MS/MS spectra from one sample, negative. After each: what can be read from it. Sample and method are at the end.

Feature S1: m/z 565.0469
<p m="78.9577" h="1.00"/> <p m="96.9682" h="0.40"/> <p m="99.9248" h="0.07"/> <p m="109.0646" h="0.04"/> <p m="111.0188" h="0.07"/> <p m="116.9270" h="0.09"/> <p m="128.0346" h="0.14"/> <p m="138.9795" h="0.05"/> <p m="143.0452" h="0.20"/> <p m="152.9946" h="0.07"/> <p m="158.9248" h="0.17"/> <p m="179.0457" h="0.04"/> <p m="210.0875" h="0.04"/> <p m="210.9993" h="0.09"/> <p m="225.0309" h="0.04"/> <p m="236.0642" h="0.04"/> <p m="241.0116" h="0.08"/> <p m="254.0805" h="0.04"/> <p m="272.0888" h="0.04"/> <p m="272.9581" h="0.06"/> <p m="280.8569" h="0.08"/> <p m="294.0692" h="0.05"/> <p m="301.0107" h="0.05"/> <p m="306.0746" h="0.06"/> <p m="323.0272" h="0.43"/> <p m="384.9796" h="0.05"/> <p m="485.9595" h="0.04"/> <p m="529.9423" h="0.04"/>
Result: C15H23N2O17P2-; most likely C15H24N2O17P2 as [M-H]-. No structure assigned. Likely class: Pyrimidine nucleotides.
Fragment ions: 384.9796 = C10H10O14P-; 301.0107 = C11H10O8P-; 272.0888 = C8H19NO7P-; 225.0309 = C10H10O4P-; 210.9993 = C5H8O7P-; 152.9946 = C3H6O5P-; 143.0452 = C5H7N2O3-; 138.9795 = C2H4O5P-; 128.0346 = C5H6NO3-; 111.0188 = C4H3N2O2-; 109.0646 = C7H9O-; 96.9682 = H2O4P-; 78.9577 = O3P-
Ranked candidates for C15H24N2O17P2 [M-H]-: Uridine diphosphate glucose, O=c1nc(O)ccn1C1OC(COP(=O)(O)OP(=O)(O)OC2OC(CO)C(O)C(O)C2O)C(O)C1O 30%; O=CC(O)C(O)C(O)C(CO)OP(=O)(OCC1OC(n2ccc(=O)[nH]c2=O)C(O)C1O)OP(=O)(O)O 12%; O=c1ccn(C2OC(COP(=O)(O)OP(=O)(O)OC3OC(C(O)CO)C(O)C3O)C(O)C2O)c(=O)[nH]1 6%; O=c1ccn(C2OC(COP(=O)(O)OP(=O)(O)OCC3(O)OC(CO)C(O)C3O)C(O)C2O)c(=O)[nH]1 5%; O=c1ccn(C2OC(COP(=O)(O)OP(=O)(O)OCC3OC(O)C(O)C(O)C3O)C(O)C2O)c(=O)[nH]1 4%; other 43%

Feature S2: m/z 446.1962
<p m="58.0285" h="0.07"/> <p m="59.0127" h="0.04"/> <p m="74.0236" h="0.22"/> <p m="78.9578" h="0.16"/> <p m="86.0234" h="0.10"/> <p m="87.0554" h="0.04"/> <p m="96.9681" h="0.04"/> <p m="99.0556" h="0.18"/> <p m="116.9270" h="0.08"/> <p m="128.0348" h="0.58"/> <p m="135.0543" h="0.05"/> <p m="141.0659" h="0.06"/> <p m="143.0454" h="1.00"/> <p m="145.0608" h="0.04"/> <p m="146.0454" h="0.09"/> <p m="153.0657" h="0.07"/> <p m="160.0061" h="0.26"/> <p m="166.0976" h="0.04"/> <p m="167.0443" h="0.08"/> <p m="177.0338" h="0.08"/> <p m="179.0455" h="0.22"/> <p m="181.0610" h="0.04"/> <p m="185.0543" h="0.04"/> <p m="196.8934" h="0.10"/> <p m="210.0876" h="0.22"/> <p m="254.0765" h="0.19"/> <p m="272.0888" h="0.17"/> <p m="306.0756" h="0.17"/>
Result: Level 3: related to the [M-H]- ion of S-hexyl-glutathione, CCCCCCSCC(N=C(O)CCC(N)C(=O)O)C(O)=NCC(=O)O, with +C3H4O (+56.0262 Da). 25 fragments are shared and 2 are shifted. Ion C19H32N3O7S-, neutral C19H33N3O7S. Treat the relationship as a lead only. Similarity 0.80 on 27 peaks.
Fragment ions: 272.0888 = C12H16O7-•; 254.0765 = C10H12N3O5-; 210.0876 = C9H12N3O3-; 181.0610 = C8H9N2O3-; 179.0455 = C8H7N2O3-; 167.0443 = C7H7N2O3-; 166.0976 = C8H12N3O-; 153.0657 = C7H9N2O2-; 146.0454 = C5H8NO4-; 145.0608 = C5H9N2O3-; 143.0454 = C5H7N2O3-; 141.0659 = C6H9N2O2-; 128.0348 = C5H6NO3-; 99.0556 = C4H7N2O-; 87.0554 = C3H7N2O-; 86.0234 = C3H4NO2-; 74.0236 = C2H4NO2-; 58.0285 = C2H4NO-

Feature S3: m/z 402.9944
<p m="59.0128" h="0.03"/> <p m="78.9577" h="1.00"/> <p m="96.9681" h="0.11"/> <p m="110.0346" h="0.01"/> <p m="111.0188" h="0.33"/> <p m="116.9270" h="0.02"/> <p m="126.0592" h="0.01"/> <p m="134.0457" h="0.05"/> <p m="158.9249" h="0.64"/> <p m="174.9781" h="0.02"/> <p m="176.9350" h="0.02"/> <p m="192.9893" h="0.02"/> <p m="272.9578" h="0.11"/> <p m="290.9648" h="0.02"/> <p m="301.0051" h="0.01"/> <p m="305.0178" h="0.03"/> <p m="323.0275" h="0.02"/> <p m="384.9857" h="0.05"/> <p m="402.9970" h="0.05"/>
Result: Neutral formula C9H14N2O12P2 ([M-H]-); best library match Uridine 5'-diphosphate, SMILES O=c1ccn(C2OC(COP(=O)(O)OP(=O)(O)O)C(O)C2O)c(=O)[nH]1. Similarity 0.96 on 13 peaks.
Fragment ions: 323.0275 = C9H12N2O9P- (loss of HPO3); 272.9578 = C8H5NO6P2-•; 192.9893 = C5H6O6P-; 174.9781 = C5H4O5P-; 111.0188 = C4H3N2O2-; 96.9681 = H2O4P- dihydrogen phosphate; 78.9577 = O3P- metaphosphate

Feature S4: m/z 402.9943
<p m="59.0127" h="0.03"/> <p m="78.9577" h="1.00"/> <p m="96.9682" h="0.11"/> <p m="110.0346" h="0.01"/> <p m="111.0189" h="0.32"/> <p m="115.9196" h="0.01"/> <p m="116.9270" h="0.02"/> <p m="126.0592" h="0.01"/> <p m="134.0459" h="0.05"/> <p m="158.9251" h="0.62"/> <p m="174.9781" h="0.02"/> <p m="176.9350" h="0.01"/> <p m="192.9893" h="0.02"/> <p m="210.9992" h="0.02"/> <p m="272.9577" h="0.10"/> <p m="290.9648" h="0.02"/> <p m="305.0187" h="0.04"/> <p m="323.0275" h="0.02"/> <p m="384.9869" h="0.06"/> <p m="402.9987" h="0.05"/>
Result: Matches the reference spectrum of Uridine 5'-diphosphate. Formula C9H14N2O12P2, ion [M-H]-, structure C1(COP(=O)(O)OP(=O)(O)O)OC(n2ccc(=O)[nH]c2=O)C(O)C1O. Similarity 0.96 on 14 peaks.
Fragment ions: 323.0275 = C9H12N2O9P- (loss of HPO3); 210.9992 = C5H8O7P-; 192.9893 = C5H6O6P-; 174.9781 = C5H4O5P-; 111.0189 = C4H3N2O2-; 96.9682 = H2O4P- dihydrogen phosphate; 78.9577 = O3P- metaphosphate

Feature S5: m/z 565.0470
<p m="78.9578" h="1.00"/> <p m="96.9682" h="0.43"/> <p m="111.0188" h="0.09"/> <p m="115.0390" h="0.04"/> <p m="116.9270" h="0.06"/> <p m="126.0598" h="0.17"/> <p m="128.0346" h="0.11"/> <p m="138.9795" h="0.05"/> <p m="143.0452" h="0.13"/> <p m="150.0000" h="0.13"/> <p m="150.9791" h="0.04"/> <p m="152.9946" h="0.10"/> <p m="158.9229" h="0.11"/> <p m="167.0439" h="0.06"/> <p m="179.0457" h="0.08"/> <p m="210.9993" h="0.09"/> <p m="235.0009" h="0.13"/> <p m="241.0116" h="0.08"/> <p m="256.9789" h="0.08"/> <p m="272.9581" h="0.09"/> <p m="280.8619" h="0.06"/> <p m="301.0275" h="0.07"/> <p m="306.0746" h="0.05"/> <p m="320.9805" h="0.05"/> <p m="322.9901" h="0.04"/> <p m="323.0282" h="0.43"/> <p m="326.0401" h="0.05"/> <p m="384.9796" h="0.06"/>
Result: C15H23N2O17P2-; most likely C15H24N2O17P2 as [M-H]-. No structure assigned. Likely class: Pyrimidine nucleotides.
Fragment ions: 384.9796 = C10H10O14P-; 323.0282 = C7H17O10P2-; 256.9789 = C4H6N2O9P-; 210.9993 = C5H8O7P-; 152.9946 = C3H6O5P-; 150.9791 = C3H4O5P-; 143.0452 = C5H7N2O3-; 138.9795 = C2H4O5P-; 128.0346 = C5H6NO3-; 115.0390 = C5H7O3-; 111.0188 = C4H3N2O2-; 96.9682 = H2O4P-; 78.9578 = O3P-
Ranked candidates for C15H24N2O17P2 [M-H]-: Uridine diphosphate glucose, O=c1nc(O)ccn1C1OC(COP(=O)(O)OP(=O)(O)OC2OC(CO)C(O)C(O)C2O)C(O)C1O 30%; O=CC(O)C(O)C(O)C(CO)OP(=O)(OCC1OC(n2ccc(=O)[nH]c2=O)C(O)C1O)OP(=O)(O)O 12%; O=c1ccn(C2OC(COP(=O)(O)OP(=O)(O)OC3OC(C(O)CO)C(O)C3O)C(O)C2O)c(=O)[nH]1 6%; O=c1ccn(C2OC(COP(=O)(O)OP(=O)(O)OCC3(O)OC(CO)C(O)C3O)C(O)C2O)c(=O)[nH]1 5%; O=c1ccn(C2OC(COP(=O)(O)OP(=O)(O)OCC3OC(O)C(O)C(O)C3O)C(O)C2O)c(=O)[nH]1 4%; other 43%

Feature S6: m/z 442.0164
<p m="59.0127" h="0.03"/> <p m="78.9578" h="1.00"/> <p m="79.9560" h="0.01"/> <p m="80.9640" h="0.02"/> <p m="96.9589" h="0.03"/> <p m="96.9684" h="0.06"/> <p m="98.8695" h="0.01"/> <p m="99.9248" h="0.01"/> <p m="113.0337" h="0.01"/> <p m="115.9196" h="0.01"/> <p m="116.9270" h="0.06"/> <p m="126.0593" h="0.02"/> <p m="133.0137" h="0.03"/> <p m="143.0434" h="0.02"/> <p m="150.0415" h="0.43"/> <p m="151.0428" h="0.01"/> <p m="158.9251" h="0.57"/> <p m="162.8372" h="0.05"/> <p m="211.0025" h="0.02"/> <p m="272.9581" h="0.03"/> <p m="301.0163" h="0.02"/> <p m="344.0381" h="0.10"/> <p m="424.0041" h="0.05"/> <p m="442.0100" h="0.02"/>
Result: C10H15N5O11P2, seen as [M-H]-. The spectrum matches Guanosine diphosphate, Nc1nc2c(ncn2C2OC(COP(=O)(O)OP(=O)(O)O)C(O)C2O)c(=O)[nH]1 (MSI level 2). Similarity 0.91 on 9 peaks.
Fragment ions: 442.0100 = precursor; 424.0041 = C10H12N5O10P2- (loss of H2O); 344.0381 = C10H11N5O7P- (loss of H3PO4); 211.0025 = C4H9N2O4P2-; 150.0415 = C5H4N5O-; 96.9684 = H2O4P- dihydrogen phosphate; 78.9578 = O3P- metaphosphate

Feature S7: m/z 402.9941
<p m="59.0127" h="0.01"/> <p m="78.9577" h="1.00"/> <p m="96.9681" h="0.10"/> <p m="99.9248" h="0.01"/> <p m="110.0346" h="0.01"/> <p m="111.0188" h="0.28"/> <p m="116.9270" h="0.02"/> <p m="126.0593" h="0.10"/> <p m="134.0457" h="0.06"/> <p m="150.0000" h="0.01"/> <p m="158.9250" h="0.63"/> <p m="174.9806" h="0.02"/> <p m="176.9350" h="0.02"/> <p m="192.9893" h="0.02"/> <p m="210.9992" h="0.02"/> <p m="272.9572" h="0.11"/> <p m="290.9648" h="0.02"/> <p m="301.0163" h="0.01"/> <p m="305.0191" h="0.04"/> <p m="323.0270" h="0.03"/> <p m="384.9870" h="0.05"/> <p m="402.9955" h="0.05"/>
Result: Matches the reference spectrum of Uridine 5'-diphosphate. Formula C9H14N2O12P2, ion [M-H]-, structure O=c1ccn(C2OC(COP(=O)(O)OP(=O)(O)O)C(O)C2O)c(=O)[nH]1. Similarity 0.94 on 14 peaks.
Fragment ions: 402.9955 = precursor; 323.0270 = C9H12N2O9P- (loss of HPO3); 272.9572 = C8H5NO6P2-•; 210.9992 = C5H8O7P-; 192.9893 = C5H6O6P-; 111.0188 = C4H3N2O2-; 96.9681 = H2O4P- dihydrogen phosphate; 78.9577 = O3P- metaphosphate

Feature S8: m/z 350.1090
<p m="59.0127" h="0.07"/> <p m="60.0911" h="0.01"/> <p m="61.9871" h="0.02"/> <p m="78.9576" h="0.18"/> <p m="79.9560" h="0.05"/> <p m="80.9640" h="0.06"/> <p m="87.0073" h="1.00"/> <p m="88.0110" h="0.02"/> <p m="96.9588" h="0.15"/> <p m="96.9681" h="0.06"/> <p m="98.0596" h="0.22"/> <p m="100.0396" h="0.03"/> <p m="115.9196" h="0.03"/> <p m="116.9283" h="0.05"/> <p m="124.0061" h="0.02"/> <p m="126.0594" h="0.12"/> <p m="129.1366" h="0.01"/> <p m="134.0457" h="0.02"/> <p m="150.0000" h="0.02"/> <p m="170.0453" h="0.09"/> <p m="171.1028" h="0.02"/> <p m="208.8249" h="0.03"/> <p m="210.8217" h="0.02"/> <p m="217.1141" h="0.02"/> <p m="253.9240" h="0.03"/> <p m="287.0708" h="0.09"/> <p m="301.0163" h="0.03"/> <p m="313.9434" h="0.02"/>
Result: C13H20NO10-; most likely C13H21NO10 as [M-H]-. No structure assigned.
Fragment ions: 170.0453 = C7H8NO4-; 98.0596 = C5H8NO-; 87.0073 = C3H3O3-; 59.0127 = C2H3O2-
Ranked candidates for C13H21NO10 [M-H]-: N-Acetyl-9-O-acetylneuraminic acid, CC(=O)NC1C(O)CC(O)(C(=O)O)OC1C(O)C(O)COC(C)=O 30%; 7-O-Acetyl-N-acetylneuraminic acid, CC(=O)NC1C(O)CC(O)(C(=O)O)OC1C(OC(C)=O)C(O)CO 8%; CC(=O)NC1C(O)CC(O)(C(=O)O)OC1C(=O)C(O)C(O)C(C)O 4%; CC(=O)NC(C(O)CC(=O)C(=O)O)C(O)C(O)C(O)COC(C)=O 4%; CC(=O)N(C(C)=O)C1C(O)CC(O)(C(=O)O)OC1C(O)C(O)CO 4%; other 50%

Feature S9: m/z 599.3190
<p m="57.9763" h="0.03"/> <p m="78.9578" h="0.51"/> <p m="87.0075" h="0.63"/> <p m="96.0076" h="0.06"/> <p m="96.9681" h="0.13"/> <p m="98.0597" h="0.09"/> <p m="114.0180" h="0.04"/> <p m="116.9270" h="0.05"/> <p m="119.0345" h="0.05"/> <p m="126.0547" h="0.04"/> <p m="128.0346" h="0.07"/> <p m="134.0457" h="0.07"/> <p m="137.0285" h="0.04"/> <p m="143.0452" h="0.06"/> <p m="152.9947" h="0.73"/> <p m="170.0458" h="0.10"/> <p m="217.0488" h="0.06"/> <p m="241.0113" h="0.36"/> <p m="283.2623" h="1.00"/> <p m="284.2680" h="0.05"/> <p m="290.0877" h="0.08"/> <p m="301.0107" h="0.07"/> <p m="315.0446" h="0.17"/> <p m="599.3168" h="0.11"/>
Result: Fragments are those of a lysophosphatidylinositol. Mass fits LPI 18:0, C27H53O12P, as [M-H]-.
Fragment ions: 599.3168 = precursor; 283.2623 = C18H35O2-; 217.0488 = C12H9O4-; 152.9947 = C3H6O5P-; 119.0345 = C4H7O4-; 96.9681 = H2O4P-; 87.0075 = C3H3O3-; 78.9578 = O3P-

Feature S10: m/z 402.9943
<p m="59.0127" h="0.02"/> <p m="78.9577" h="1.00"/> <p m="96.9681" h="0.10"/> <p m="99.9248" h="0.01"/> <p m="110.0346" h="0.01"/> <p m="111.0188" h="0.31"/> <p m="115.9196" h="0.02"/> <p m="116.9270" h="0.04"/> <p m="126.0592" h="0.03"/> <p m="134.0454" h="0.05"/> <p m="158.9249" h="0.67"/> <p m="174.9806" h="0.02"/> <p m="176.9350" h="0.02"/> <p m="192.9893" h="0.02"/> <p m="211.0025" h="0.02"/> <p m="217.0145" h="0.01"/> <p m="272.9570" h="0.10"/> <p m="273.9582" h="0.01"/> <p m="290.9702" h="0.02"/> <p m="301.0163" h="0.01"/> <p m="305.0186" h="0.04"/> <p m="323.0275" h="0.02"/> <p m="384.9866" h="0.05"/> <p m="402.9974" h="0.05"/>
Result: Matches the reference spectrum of Uridine 5'-diphosphate. Formula C9H14N2O12P2, ion [M-H]-, structure O=c1ccn(C2OC(COP(=O)(O)OP(=O)(O)O)C(O)C2O)c(=O)[nH]1. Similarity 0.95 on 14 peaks.
Fragment ions: 323.0275 = C9H12N2O9P- (loss of HPO3); 272.9570 = C8H5NO6P2-•; 211.0025 = C4H9N2O4P2-; 192.9893 = C5H6O6P-; 111.0188 = C4H3N2O2-; 96.9681 = H2O4P- dihydrogen phosphate; 78.9577 = O3P- metaphosphate

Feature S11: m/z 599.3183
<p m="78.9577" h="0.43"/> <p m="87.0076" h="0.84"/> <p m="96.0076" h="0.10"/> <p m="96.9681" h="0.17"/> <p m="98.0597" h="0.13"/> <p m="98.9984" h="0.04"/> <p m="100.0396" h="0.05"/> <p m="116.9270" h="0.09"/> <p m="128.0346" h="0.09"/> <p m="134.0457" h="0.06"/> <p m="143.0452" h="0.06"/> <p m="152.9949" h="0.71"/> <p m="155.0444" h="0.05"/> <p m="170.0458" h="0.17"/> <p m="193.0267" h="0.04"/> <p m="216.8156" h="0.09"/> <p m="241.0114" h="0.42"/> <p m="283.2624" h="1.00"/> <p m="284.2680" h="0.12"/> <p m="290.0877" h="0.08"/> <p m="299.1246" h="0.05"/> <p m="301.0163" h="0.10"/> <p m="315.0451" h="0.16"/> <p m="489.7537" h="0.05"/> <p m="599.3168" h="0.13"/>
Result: [M-H]- of LPI 18:0, C27H53O12P (rule-based lipid annotation).
Fragment ions: 599.3168 = precursor; 315.0451 = C9H16O10P-; 299.1246 = C11H24O7P-; 283.2624 = C18H35O2-; 152.9949 = C3H6O5P-; 96.9681 = H2O4P-; 87.0076 = C3H3O3-; 78.9577 = O3P-

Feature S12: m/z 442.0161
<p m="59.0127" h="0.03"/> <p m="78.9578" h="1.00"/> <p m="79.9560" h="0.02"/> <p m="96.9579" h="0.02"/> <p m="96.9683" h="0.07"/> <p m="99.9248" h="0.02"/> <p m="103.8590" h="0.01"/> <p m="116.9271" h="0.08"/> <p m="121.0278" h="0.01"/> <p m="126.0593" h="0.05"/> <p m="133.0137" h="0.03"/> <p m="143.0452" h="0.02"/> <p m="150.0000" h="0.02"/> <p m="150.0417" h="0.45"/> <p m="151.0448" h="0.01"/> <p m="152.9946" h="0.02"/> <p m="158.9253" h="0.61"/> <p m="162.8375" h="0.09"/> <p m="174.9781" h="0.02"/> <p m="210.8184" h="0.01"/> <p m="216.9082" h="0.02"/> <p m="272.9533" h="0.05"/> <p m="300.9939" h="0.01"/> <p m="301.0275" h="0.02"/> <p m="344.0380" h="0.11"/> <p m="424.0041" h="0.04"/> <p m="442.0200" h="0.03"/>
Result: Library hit: Guanosine diphosphate; C10H15N5O11P2; [M-H]-; Nc1nc2c(ncn2C2OC(COP(=O)(O)OP(=O)(O)O)C(O)C2O)c(=O)[nH]1. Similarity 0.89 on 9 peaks.
Fragment ions: 424.0041 = C10H12N5O10P2- (loss of H2O); 344.0380 = C10H11N5O7P- (loss of H3PO4); 174.9781 = C5H4O5P-; 96.9683 = H2O4P- dihydrogen phosphate; 78.9578 = O3P- metaphosphate

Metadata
Source given for the study: Rattus norvegicus
Mass spectrometer: Thermo Q Exactive HF-X Orbitrap
Sample: method: negative ion mode, reversed phase HSS T3; material: Rat H9C2 cell line; chromatography: Reversed phase; ACQUITY UPLC HSS T3 (100 x 2.1mm,1.8um)
Dataset: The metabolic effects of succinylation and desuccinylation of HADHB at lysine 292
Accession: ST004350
